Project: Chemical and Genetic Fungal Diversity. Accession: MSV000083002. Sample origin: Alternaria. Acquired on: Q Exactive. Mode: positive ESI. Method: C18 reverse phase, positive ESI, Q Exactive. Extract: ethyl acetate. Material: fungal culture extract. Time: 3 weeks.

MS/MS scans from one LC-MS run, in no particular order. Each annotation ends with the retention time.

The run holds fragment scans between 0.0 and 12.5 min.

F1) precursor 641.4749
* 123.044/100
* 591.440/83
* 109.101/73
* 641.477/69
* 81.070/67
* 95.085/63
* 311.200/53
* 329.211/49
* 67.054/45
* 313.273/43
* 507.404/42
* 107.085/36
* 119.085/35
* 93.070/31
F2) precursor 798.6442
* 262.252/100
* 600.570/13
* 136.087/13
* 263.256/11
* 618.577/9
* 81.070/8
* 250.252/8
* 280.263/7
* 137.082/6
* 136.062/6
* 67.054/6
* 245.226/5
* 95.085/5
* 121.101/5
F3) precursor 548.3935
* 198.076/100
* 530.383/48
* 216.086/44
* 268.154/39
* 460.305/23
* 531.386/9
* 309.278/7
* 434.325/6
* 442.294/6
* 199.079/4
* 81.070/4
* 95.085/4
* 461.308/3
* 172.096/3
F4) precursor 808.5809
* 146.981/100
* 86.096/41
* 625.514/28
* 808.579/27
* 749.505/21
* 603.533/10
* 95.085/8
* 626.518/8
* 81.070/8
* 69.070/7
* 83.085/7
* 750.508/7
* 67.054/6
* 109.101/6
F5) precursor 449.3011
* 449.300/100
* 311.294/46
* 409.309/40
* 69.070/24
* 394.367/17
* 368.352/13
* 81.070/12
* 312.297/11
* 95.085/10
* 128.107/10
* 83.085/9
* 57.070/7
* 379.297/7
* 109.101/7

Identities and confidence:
F1 (641.4749): Tentative composition C40H65O6+. It comes off at 588 s.
Assigned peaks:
67.054 C5H7+
81.070 C6H9+
93.070 C7H9+
95.085 C7H11+
107.085 C8H11+
109.101 C8H13+
119.085 C9H11+
123.044 C7H7O2+
311.200 C21H27O2+
313.273 C19H37O3+
329.211 C21H29O3+
507.404 C31H55O5+
591.440 C39H59O4+ loss of CH6O2
641.477 C40H65O6+ precursor
Chance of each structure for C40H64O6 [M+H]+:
CCCCCC=CCC=CCCCCCCCC(=O)OCC(C)CCCC(C)C1=CCC2(C)OC3=C(CC12)C(=O)C(OC)CC3O (in silico) (11%)
other (89%)
F2 (798.6442): C46H88NO9+; most likely C46H87NO9 as [M+H]+. No structure assigned. It comes off at 678 s.
Assigned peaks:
67.054 C5H7+
81.070 C6H9+
95.085 C7H11+
245.226 C18H29+
250.252 C17H32N+
262.252 C18H32N+
280.263 C18H34NO+
600.570 C40H74NO2+
F3 (548.3935): Tentative composition C32H54NO6+. This ion alone may not settle the call. It comes off at 534 s.
Assigned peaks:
198.076 C9H12NO4+
216.086 C9H14NO5+
268.154 C14H22NO4+
309.278 C20H37O2+
434.325 C26H44NO4+
460.305 C27H42NO5+ loss of C5H12O
530.383 C32H52NO5+ loss of H2O
F4 (808.5809): Ion formula C44H84NNaO8P+; adduct and structure open. Likely class: Glycerophospholipids. It comes off at 724 s.
Assigned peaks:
67.054 C5H7+
69.070 C5H9+
81.070 C6H9+
83.085 C6H11+
86.096 C5H12N+
95.085 C7H11+
109.101 C8H13+
146.981 C2H5NaO4P+
603.533 C39H71O4+
749.505 C41H75NaO8P+ loss of C3H9N
808.579 C44H84NNaO8P+ precursor
F5 (449.3011): Ion formula C28H42NaO3+; adduct and structure open. This ion alone may not settle the call. It comes off at 534 s.
Assigned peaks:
57.070 C4H9+
69.070 C5H9+
81.070 C6H9+
83.085 C6H11+
95.085 C7H11+
109.101 C8H13+
311.294 C20H39O2+
379.297 C25H40NaO+ loss of C3H2O2
409.309 C28H41O2+ loss of HNaO
449.300 C28H42NaO3+ precursor
